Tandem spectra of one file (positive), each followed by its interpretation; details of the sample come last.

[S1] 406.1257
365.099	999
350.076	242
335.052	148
Ion formula C21H21NNaO6+; adduct and structure open. This ion alone may not settle the call. (p = 0.98). Eluted at 361 s.
Assigned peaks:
- 335.052 C17H12NaO6+
- 350.076 C18H15NaO6+•
- 365.099 C19H18NaO6+

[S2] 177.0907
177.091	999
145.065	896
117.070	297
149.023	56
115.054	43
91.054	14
Ion formula C11H13O2+; adduct and structure open. (p = 1.00). Eluted at 361 s.
Assigned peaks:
- 115.054 C9H7+
- 117.070 C9H9+
- 145.065 C10H9O+
- 177.091 precursor

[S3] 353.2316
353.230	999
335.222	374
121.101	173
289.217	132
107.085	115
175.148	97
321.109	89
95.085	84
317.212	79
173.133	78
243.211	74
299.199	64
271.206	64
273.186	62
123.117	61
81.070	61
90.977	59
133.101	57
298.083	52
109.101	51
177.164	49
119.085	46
Unknown. Eluted at 364 s.

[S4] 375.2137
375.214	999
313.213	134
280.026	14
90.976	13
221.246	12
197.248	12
Ion formula C20H32NaO5+; adduct and structure open. (p = 0.96). Eluted at 366 s.
Assigned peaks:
- 313.213 C19H30NaO2+
- 375.214 precursor

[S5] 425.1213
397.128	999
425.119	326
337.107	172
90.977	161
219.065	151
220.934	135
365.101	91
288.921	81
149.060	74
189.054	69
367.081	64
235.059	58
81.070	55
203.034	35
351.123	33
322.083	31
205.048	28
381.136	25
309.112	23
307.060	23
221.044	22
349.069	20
Ion formula C23H21O8+; adduct and structure open. Likely class: Isoflavonoids. (p = 1.00). Eluted at 367 s.
Assigned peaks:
- 81.070 C6H9+
- 149.060 C9H9O2+
- 189.054 C11H9O3+
- 219.065 C12H11O4+
- 235.059 C12H11O5+
- 337.107 C20H17O5+
- 365.101 C21H17O6+
- 367.081 C20H15O7+
- 397.128 C22H21O7+
- 425.119 precursor

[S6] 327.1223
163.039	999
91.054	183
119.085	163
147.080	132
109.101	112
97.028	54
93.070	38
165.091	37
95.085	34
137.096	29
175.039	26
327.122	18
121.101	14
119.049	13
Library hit: 7-[(E)-3-methyl-4-(4-methyl-5-oxo-2H-furan-2-yl)but-2-enoxy]chromen-2-one; C19H18O5; [M+H]+; CC(=CCOc1ccc2ccc(=O)oc2c1)CC1C=C(C)C(=O)O1. Belongs to Coumarins and derivatives. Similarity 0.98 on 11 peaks. Eluted at 370 s.
Assigned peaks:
- 91.054 C7H7+
- 93.070 C7H9+
- 95.085 C7H11+
- 97.028 C5H5O2+
- 109.101 C8H13+
- 119.085 C9H11+
- 121.101 C9H13+
- 137.096 C9H13O+
- 147.080 C10H11O+
- 163.039 C9H7O3+
- 175.039 C10H7O3+
- 327.122 precursor

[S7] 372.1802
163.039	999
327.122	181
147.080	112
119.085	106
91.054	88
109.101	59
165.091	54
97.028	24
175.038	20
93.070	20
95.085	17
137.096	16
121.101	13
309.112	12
Ion formula C21H26NO5+; adduct and structure open. Likely class: Coumarins and derivatives. (p = 0.98). Eluted at 370 s.
Assigned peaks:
- 91.054 C7H7+
- 109.101 C8H13+
- 119.085 C9H11+
- 147.080 C10H11O+
- 163.039 C9H7O3+
- 165.091 C10H13O2+
- 327.122 C19H19O5+

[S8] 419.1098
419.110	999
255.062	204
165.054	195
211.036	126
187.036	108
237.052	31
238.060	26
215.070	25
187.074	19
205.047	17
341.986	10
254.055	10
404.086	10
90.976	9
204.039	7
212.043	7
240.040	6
Likely formula C22H20O7 ([M+Na]+, ion C22H20NaO7+). Likely class: Azaphilones. (p = 0.98). Eluted at 370 s.
Assigned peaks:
- 165.054 C9H9O3+
- 187.036 C9H8NaO3+
- 187.074 C12H11O2+
- 205.047 C9H10NaO4+
- 211.036 C11H8NaO3+
- 215.070 C13H11O3+
- 237.052 C13H10NaO3+
- 238.060 C13H11NaO3+•
- 255.062 C13H12NaO4+
- 419.110 precursor
Possible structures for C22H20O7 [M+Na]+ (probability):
- CC=CC1=CC2=CC(=O)C(C)(OC(=O)c3c(C)cc(O)cc3OC)C(=O)C2=CO1, p=0.30
- none of these, p=0.70

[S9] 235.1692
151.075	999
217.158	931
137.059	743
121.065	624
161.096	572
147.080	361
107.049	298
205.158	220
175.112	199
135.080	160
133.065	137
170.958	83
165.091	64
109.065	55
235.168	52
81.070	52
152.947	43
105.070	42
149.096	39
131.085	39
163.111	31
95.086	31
Ion formula C15H23O2+; adduct and structure open. (p = 1.00). Eluted at 372 s.
Assigned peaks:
- 81.070 C6H9+
- 105.070 C8H9+
- 107.049 C7H7O+
- 109.065 C7H9O+
- 121.065 C8H9O+
- 133.065 C9H9O+
- 135.080 C9H11O+
- 137.059 C8H9O2+
- 147.080 C10H11O+
- 151.075 C9H11O2+
- 161.096 C11H13O+
- 165.091 C10H13O2+
- 175.112 C12H15O+
- 205.158 C14H21O+
- 217.158 C15H21O+
- 235.168 precursor

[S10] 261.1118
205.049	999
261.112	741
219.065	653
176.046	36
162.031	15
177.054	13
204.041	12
Ion formula C15H17O4+; adduct and structure open. Likely class: Coumarins and derivatives. (p = 1.00). Eluted at 372 s.
Assigned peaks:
- 205.049 C11H9O4+
- 219.065 C12H11O4+
- 261.112 precursor

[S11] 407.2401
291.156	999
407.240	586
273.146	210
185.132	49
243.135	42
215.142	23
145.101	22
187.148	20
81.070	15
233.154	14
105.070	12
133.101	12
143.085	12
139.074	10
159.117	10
Level 2: [4,5-dihydroxy-3,4-bis(hydroxymethyl)-4a,8,8-trimethyl-5,6,7,8a-tetrahydro-1H-naphthalen-1-yl] hexanoate | C21H36O6 | [M+Na]+ | CCCCCC(=O)OC1C=C(CO)C(O)(CO)C2(C)C(O)CCC(C)(C)C12. Compound class: Fatty Acyls. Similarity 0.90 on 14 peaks. Eluted at 373 s.
Assigned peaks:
- 81.070 C6H9+
- 105.070 C8H9+
- 133.101 C10H13+
- 139.074 C6H12NaO2+
- 143.085 C11H11+
- 145.101 C11H13+
- 159.117 C12H15+
- 185.132 C14H17+
- 187.148 C14H19+
- 215.142 C15H19O+
- 233.154 C15H21O2+
- 243.135 C14H20NaO2+
- 273.146 C15H22NaO3+
- 291.156 C15H24NaO4+
- 407.240 precursor

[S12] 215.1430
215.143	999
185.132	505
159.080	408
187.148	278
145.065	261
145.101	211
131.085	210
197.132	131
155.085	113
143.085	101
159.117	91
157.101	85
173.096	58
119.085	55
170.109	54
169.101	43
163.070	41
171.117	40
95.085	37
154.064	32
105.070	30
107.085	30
Ion formula C15H19O+; adduct and structure open. (p = 1.00). Eluted at 374 s.
Assigned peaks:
- 95.085 C7H11+
- 105.070 C8H9+
- 107.085 C8H11+
- 119.085 C9H11+
- 131.085 C10H11+
- 143.085 C11H11+
- 145.065 C10H9O+
- 145.101 C11H13+
- 155.085 C12H11+
- 157.101 C12H13+
- 159.080 C11H11O+
- 159.117 C12H15+
- 169.101 C13H13+
- 170.109 C13H14+•
- 171.117 C13H15+
- 173.096 C12H13O+
- 185.132 C14H17+
- 187.148 C14H19+
- 197.132 C15H17+
- 215.143 precursor

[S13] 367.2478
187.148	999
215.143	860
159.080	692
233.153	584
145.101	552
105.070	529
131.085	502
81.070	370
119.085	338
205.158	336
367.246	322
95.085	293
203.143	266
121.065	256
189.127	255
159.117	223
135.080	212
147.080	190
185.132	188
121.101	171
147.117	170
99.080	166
Likely formula C21H34O5 ([M+H]+, ion C21H35O5+). Likely class: Fatty Acyls. (p = 0.97). Eluted at 375 s.
Assigned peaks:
- 81.070 C6H9+
- 95.085 C7H11+
- 99.080 C6H11O+
- 105.070 C8H9+
- 119.085 C9H11+
- 121.065 C8H9O+
- 121.101 C9H13+
- 131.085 C10H11+
- 135.080 C9H11O+
- 145.101 C11H13+
- 147.080 C10H11O+
- 147.117 C11H15+
- 159.080 C11H11O+
- 159.117 C12H15+
- 185.132 C14H17+
- 187.148 C14H19+
- 189.127 C13H17O+
- 203.143 C14H19O+
- 205.158 C14H21O+
- 233.153 C15H21O2+
- 367.246 precursor
Possible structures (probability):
- Nanangenine F, CCCCCC(=O)OC1C=C(C)C(O)(C=O)C2(C)C(O)CCC(C)(C)C12 as [M+H]+, p=0.21
- CCCCCC(=O)OC1C=C(CO)C(O)(CO)C2(C)C(O)CCC(C)(C)C12 as [M+H-H2O]+, p=0.15
- CCCCCC(=O)OCC1(CO)CC(=CC=C(C(C)C)C(C)C)C(=O)O1 as [M+H]+, p=0.04
- CCCCCC(=O)OC1C=C(CO)C(O)(C=O)C2(C)CCCC(C)(C)C12 as [M+H]+ (in silico), p=0.04
- none of these, p=0.56

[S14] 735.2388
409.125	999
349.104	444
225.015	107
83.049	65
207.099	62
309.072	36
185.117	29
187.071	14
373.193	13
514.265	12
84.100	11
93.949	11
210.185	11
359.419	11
Ion formula C40H40NaO12+; adduct and structure open. Likely class: Coumarins and derivatives. (p = 0.95). Eluted at 377 s.
Assigned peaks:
- 83.049 C5H7O+
- 207.099 C10H16NaO3+
- 225.015 C11H6NaO4+
- 349.104 C19H18NaO5+
- 409.125 C21H22NaO7+

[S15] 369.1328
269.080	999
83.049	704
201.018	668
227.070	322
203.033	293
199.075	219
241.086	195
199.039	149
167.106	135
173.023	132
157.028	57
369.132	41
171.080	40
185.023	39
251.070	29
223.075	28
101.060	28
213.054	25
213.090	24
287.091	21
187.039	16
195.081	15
Ion formula C21H21O6+; adduct and structure open. Likely class: Coumarins and derivatives. (p = 1.00). Eluted at 377 s.
Assigned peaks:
- 83.049 C5H7O+
- 167.106 C10H15O2+
- 171.080 C12H11O+
- 199.039 C12H7O3+
- 199.075 C13H11O2+
- 203.033 C11H7O4+
- 227.070 C14H11O3+
- 241.086 C15H13O3+
- 269.080 C16H13O4+
- 369.132 precursor

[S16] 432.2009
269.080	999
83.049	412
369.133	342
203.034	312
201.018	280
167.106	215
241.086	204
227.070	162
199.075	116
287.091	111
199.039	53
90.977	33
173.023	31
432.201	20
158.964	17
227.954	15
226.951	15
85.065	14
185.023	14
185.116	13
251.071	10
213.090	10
Likely formula C23H26O7 ([M+NH4]+, ion C23H30NO7+). Likely class: Coumarins and derivatives. (p = 1.00). Eluted at 377 s.
Assigned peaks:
- 83.049 C5H7O+
- 167.106 C10H15O2+
- 199.039 C12H7O3+
- 199.075 C13H11O2+
- 203.034 C11H7O4+
- 227.070 C14H11O3+
- 241.086 C15H13O3+
- 269.080 C16H13O4+
- 287.091 C16H15O5+
- 369.133 C21H21O6+
- 432.201 precursor
Possible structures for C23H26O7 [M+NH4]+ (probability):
- CC=C(C)C(=O)OC(COc1c2occc2cc2ccc(=O)oc12)C(C)(C)OCC (in silico), p=0.17
- none of these, p=0.83

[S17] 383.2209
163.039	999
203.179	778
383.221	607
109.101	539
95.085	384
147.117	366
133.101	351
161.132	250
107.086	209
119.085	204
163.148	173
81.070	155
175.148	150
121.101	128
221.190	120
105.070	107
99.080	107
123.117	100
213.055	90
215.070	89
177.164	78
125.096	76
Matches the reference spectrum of 7-[(6-hydroxy-5,5,8a-trimethyl-2-methylidene-3,4,4a,6,7,8-hexahydro-1H-naphthalen-1-yl)methoxy]chromen-2-one. Formula C24H30O4, ion [M+H]+, structure C=C1CCC2C(C)(C)C(O)CCC2(C)C1COc1ccc2ccc(=O)oc2c1. The isomer 7-[(6-hydroxy-2,5,5,8a-tetramethyl-1,4,4a,6,7,8-hexahydronaphthalen-1-yl)methoxy]chromen-2-one (CC1=CCC2C(C)(C)C(O)CCC2(C)C1COc1ccc2ccc(=O)oc2c1) fits about as well. Class: Phenylpropanoids and polyketides > Coumarins and derivatives. Eluted at 379 s.
Assigned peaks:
- 81.070 C6H9+
- 95.085 C7H11+
- 105.070 C8H9+
- 107.086 C8H11+
- 109.101 C8H13+
- 119.085 C9H11+
- 121.101 C9H13+
- 123.117 C9H15+
- 133.101 C10H13+
- 147.117 C11H15+
- 161.132 C12H17+
- 163.039 C9H7O3+
- 163.148 C12H19+
- 175.148 C13H19+
- 177.164 C13H21+
- 203.179 C15H23+
- 213.055 C13H9O3+
- 215.070 C13H11O3+
- 383.221 precursor

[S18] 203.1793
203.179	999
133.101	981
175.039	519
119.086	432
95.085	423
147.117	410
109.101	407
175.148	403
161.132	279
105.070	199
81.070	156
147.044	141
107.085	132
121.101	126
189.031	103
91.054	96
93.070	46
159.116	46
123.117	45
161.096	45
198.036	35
Ion formula C15H23+; adduct and structure open. (p = 1.00) Co-elutes with S17, which gives this ion as a fragment: possibly formed in the source. Eluted at 380 s.
Assigned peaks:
- 81.070 C6H9+
- 91.054 C7H7+
- 93.070 C7H9+
- 95.085 C7H11+
- 105.070 C8H9+
- 107.085 C8H11+
- 109.101 C8H13+
- 119.086 C9H11+
- 121.101 C9H13+
- 123.117 C9H15+
- 133.101 C10H13+
- 147.117 C11H15+
- 159.116 C12H15+
- 161.132 C12H17+
- 175.148 C13H19+
- 203.179 precursor

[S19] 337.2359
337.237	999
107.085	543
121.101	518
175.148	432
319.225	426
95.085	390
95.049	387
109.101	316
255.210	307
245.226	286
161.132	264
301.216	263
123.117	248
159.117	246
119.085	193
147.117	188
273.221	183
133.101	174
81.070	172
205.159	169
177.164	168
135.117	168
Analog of copalic acid (C=C1CCC2C(C)(C)CCCC2(C)C1CCC(C)=CC(=O)O); mass difference +31.9898, +O2. 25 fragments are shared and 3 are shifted. That gives C20H32O4 ([M+H]+). The scaffold is a hypothesis. Eluted at 380 s.
Assigned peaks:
- 81.070 C6H9+
- 95.049 C6H7O+
- 95.085 C7H11+
- 107.085 C8H11+
- 109.101 C8H13+
- 119.085 C9H11+
- 121.101 C9H13+
- 123.117 C9H15+
- 133.101 C10H13+
- 135.117 C10H15+
- 147.117 C11H15+
- 159.117 C12H15+
- 161.132 C12H17+
- 175.148 C13H19+
- 177.164 C13H21+
- 245.226 C18H29+
- 301.216 C20H29O2+
- 337.237 precursor

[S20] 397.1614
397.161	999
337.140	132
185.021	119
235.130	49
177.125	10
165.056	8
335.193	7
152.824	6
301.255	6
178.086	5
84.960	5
Likely formula C21H26O6 ([M+Na]+, ion C21H26NaO6+). Likely class: Coumarins and derivatives. (p = 0.99). Eluted at 381 s.
Assigned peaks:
- 177.125 C10H18NaO+
- 185.021 C9H6NaO3+
- 235.130 C12H20NaO3+
- 337.140 C19H22NaO4+
- 397.161 precursor
Possible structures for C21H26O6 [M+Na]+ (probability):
- CC(=O)OC(C)(C)C(O)CCC(C)=CCOc1ccc2ccc(=O)oc2c1 (in silico), p=0.10
- CC(=O)OC(CCC(C)=CCOc1ccc2ccc(=O)oc2c1)C(C)(C)O (in silico), p=0.09
- none of these, p=0.81

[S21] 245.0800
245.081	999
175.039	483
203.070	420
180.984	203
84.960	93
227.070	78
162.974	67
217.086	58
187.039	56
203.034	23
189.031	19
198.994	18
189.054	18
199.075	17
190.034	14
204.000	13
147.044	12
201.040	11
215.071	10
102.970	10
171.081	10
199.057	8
Ion formula C14H13O4+; adduct and structure open. Likely class: Coumarins and derivatives. (p = 0.99). Eluted at 381 s.
Assigned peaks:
- 175.039 C10H7O3+
- 187.039 C11H7O3+
- 203.034 C11H7O4+
- 203.070 C12H11O3+
- 217.086 C13H13O3+
- 227.070 C14H11O3+
- 245.081 precursor
Possible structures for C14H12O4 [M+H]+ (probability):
- C=C(C)C(=O)Cc1c(O)ccc2ccc(=O)oc12 (in silico), p=0.07
- CC1(C)Oc2ccc3ccc(=O)oc3c2CC1=O, p=0.03
- none of these, p=0.90

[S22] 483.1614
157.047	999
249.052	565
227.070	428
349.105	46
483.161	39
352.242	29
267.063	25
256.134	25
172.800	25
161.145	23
Likely formula C24H28O9 ([M+Na]+, ion C24H28NaO9+). Likely class: Coumarins and derivatives. (p = 0.99). Eluted at 383 s.
Assigned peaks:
- 157.047 C5H10NaO4+
- 227.070 C14H11O3+
- 249.052 C14H10NaO3+
- 349.105 C19H18NaO5+
- 483.161 precursor

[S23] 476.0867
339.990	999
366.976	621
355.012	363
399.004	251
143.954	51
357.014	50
Likely formula C20H20Cl2O8 ([M+NH4]+, ion C20H24Cl2NO8+). Likely class: Benzene and substituted derivatives. (p = 0.92). Eluted at 387 s.
Assigned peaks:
- 339.990 C15H10Cl2O5+•
- 355.012 C16H13Cl2O5+
- 357.014 C12H15Cl2O8+
- 399.004 C17H13Cl2O7+
Possible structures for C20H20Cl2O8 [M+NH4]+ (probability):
- CCCOC(=O)c1c(O)c(Cl)c(C)c(Cl)c1Oc1c(OC)cc(O)cc1C(=O)OC (in silico), p=0.18
- none of these, p=0.82

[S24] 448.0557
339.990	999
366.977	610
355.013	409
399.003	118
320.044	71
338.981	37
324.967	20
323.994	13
Likely formula C18H16Cl2O8 ([M+NH4]+, ion C18H20Cl2NO8+). Likely class: Benzene and substituted derivatives. (p = 0.94). Eluted at 388 s.
Assigned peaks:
- 320.044 C13H16Cl2NO4+
- 339.990 C15H10Cl2O5+•
- 355.013 C16H13Cl2O5+
- 366.977 C16H9Cl2O6+
- 399.003 C17H13Cl2O7+
Possible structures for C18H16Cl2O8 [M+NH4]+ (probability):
- methyl dichloroasterrate, COC(=O)c1cc(O)cc(OC)c1Oc1c(Cl)c(C)c(Cl)c(O)c1C(=O)OC, p=0.10
- none of these, p=0.90

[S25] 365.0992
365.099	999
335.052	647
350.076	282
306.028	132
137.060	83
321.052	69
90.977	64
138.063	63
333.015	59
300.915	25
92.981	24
Likely formula C19H18O6 ([M+Na]+, ion C19H18NaO6+). (p = 0.90). Eluted at 390 s.
Assigned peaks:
- 137.060 C8H9O2+
- 335.052 C17H12NaO6+
- 350.076 C18H15NaO6+•
- 365.099 precursor
Possible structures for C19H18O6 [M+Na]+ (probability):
- Scutellarein tetramethyl ether, COc1ccc(-c2cc(=O)c3c(OC)c(OC)c(OC)cc3o2)cc1, p=0.19
- COc1cc(O)c2c(=O)c(OC)c(-c3ccc(C)c(OC)c3)oc2c1, p=0.04
- 6-Demethoxytangeretin, COc1ccc(-c2cc(=O)c3c(OC)cc(OC)c(OC)c3o2)cc1, p=0.04
- none of these, p=0.73

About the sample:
MS platform: Q Exactive
Run details: treatment: post-column sodium acetate; material: NIH natural product standard mixture
Data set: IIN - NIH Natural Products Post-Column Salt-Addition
Keywords: NIH Natural Product Library, MS/MS, Salt Adducts, Ion Identity Networking
